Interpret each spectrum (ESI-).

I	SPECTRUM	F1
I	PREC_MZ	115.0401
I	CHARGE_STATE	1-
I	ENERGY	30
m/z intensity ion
41.9985 6
59.0138 22 C2H3O2- (C3H4O lost)
71.0139 12 C3H3O2- (C2H4O lost)
71.0503 24 C4H7O- (CO2 lost)
72.0089 4
72.0456 6
74.0248 8
87.0090 5 C3H3O3- (C2H4 lost)
98.0249 5
115.0401 100 C5H7O3- (precursor)
$$$$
Likely formula C5H8O3 ([M-H]-, ion C5H7O3-). Likely class: Fatty Acyls. Retention time: 0.1 min.
Ranked candidates for C5H8O3 [M-H]-: 5-oxopentanoate, O=CCCCC(=O)O (0.49); Levulinic acid, CC(=O)CCC(=O)O (0.04); something else (0.47)

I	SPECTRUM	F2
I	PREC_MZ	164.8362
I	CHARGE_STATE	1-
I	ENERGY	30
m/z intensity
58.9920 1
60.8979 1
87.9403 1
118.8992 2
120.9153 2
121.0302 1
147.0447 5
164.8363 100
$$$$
Unassigned. Retention time: 0.3 min.

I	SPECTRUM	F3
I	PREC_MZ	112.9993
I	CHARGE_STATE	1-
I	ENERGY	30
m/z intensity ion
41.0033 3
41.9985 45 CNO- (C2HNO2 lost)
44.9982 100 CHO2- (C2N2O lost)
55.0190 5
57.0346 14
68.9958 46
69.0346 27
85.0296 56
95.0140 4
112.9993 67 C3HN2O3- (precursor)
$$$$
Likely formula C3H2N2O3 ([M-H]-, ion C3HN2O3-). Retention time: 0.3 min.
Ranked candidates for C3H2N2O3 [M-H]-: Parabanic acid, O=C1NC(=O)C(=O)N1 (0.35); pyrazolidine-3,4,5-trione, O=C1NNC(=O)C1=O (0.08); something else (0.57)

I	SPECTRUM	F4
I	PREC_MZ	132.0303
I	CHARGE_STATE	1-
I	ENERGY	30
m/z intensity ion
71.0138 8 C3H3O2- (CH3NO2 lost)
88.0403 96 C3H6NO2- (CO2 lost)
114.0197 8 C4H4NO3- (H2O lost)
115.0036 32 C4H3O4- (NH3 lost)
132.0301 100 C4H6NO4- (precursor)
$$$$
C4H7NO4, seen as [M-H]-; assigned to Aspartic acid, NC(CC(=O)O)C(=O)O. Likely class: Carboxylic acids and derivatives. Retention time: 0.6 min.
Ranked candidates for C4H7NO4 [M-H]-: Aspartic acid, NC(CC(=O)O)C(=O)O (0.97); something else (0.03)

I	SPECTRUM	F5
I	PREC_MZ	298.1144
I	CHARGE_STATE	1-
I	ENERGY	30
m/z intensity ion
74.0247 10 C2H4NO2-
96.9696 14
118.0510 100 C4H8NO3-
$$$$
Ion formula C10H20NO9-; adduct and structure open. Retention time: 0.6 min.

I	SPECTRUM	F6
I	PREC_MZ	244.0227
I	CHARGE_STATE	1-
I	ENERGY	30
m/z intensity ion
78.9590 2
96.9695 22 H2O4P-
102.0560 10 C4H8NO2-
128.0353 13 C5H6NO3-
146.0458 100 C5H8NO4- (H3PO4 lost)
$$$$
Ion formula probably C5H11NO8P-. Likely class: Carboxylic acids and derivatives. Retention time: 0.6 min.

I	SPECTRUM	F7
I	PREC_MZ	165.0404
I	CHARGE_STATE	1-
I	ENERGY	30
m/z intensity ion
57.0345 4 C3H5O-
59.0138 10 C2H3O2-
75.0087 78 C2H3O3- (C3H6O3 lost)
85.0294 4 C4H5O2- (CH4O4 lost)
87.0087 4 C3H3O3- (C2H6O3 lost)
89.0243 5 C3H5O3- (C2H4O3 lost)
99.0087 9 C4H3O3- (CH6O3 lost)
129.0193 12 C5H5O4- (2 H2O lost)
147.0299 13 C5H7O5- (H2O lost)
165.0403 100 C5H9O6- (precursor)
$$$$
Ion formula C5H9O6-; adduct and structure open. Likely class: Organooxygen compounds. Retention time: 0.6 min.

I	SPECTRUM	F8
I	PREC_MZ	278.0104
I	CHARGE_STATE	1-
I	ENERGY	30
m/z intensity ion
78.9590 8 O3P-
78.9859 2
96.9695 100 H2O4P-
180.0338 4
$$$$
Likely formula C5H14NO8PS ([M-H]-, ion C5H13NO8PS-). Retention time: 0.7 min.
Ranked candidates for C5H14NO8PS [M-H]-: CS(=O)(=O)NCC(O)C(O)COP(=O)(O)O (in silico) (0.08); O=P(O)(O)OCC(O)CNCCS(=O)(=O)O (in silico) (0.06); something else (0.86)

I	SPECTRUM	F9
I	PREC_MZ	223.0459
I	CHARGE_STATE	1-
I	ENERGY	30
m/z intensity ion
59.0138 34 C2H3O2-
89.0243 37 C3H5O3-
99.0087 39 C4H3O3-
103.0036 96 C3H3O4-
125.0243 57 C6H5O3- (CH6O5 lost)
129.0193 61 C5H5O4- (C2H6O4 lost)
133.0142 29 C4H5O5- (C3H6O3 lost)
147.0300 35 C5H7O5- (C2H4O3 lost)
205.0354 38 C7H9O7- (H2O lost)
223.0459 100 C7H11O8- (precursor)
$$$$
Ion formula C7H11O8-; adduct and structure open. Retention time: 0.7 min.

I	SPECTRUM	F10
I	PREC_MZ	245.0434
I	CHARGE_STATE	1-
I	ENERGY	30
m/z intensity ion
78.9591 14 O3P-
87.0088 6 C3H3O3-
96.9697 13 H2O4P-
104.0353 3
147.0488 3
152.9958 85 C3H6O5P- (C3H8O3 lost)
171.0063 37 C3H8O6P- (C3H6O2 lost)
213.0176 3
226.8512 3
245.0432 100 C6H14O8P- (precursor)
$$$$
Ion formula C6H14O8P-; adduct and structure open. Retention time: 0.7 min.

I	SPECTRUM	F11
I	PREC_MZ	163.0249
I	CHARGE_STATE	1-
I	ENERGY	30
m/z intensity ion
55.0189 16 C3H3O-
59.0138 25 C2H3O2-
71.0138 22 C3H3O2- (C2H4O4 lost)
72.9930 98 C2HO3- (C3H6O3 lost)
73.0294 47 C3H5O2- (C2H2O4 lost)
83.0138 25 C4H3O2- (CH4O4 lost)
89.0243 23 C3H5O3- (C2H2O3 lost)
101.0244 100 C4H5O3- (CH2O3 lost)
145.0142 15
163.0248 15 C5H7O6- (precursor)
$$$$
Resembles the [M-H]- spectrum of 5-Keto-D-gluconate (O=C(O)C(O)C(O)C(O)C(=O)CO, m/z 193.0354); the precursor differs by -CH2O. (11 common, 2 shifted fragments) Formula C5H8O6, [M-H]-. Retention time: 0.7 min.

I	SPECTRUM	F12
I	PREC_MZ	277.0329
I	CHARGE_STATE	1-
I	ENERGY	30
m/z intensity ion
78.9590 7 O3P-
96.9695 100 H2O4P-
179.0554 2
$$$$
Likely formula C6H15O10P ([M-H]-, ion C6H14O10P-). Likely class: Organic phosphoric acids and derivatives. Retention time: 0.7 min.
Ranked candidates: O=P(O)(O)OC(O)C(O)C(O)C(O)C(O)CO as [M-H]- (0.18); Xylitol 5-phosphate, O=P(O)(O)OCC(O)C(O)C(O)CO as [M+HCOO]- (0.06); O=P(O)(O)OCC(O)C(O)C(O)C(O)C(O)O as [M-H]- (in silico) (0.03); something else (0.73)

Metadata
Organism or sample type: Lacticaseibacillus casei
Acquired on: Thermo Orbitrap Exploris 120
Preparation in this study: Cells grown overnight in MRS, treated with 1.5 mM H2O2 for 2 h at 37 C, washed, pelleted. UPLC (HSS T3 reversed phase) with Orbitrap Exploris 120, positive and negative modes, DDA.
This injection: dose: 1.5 mM; method: negative ion mode, reversed phase; treatment: hydrogen peroxide oxidative stress; material: bacterial cells; genotype: wild type; time: 2 hours; medium: MRS
Title: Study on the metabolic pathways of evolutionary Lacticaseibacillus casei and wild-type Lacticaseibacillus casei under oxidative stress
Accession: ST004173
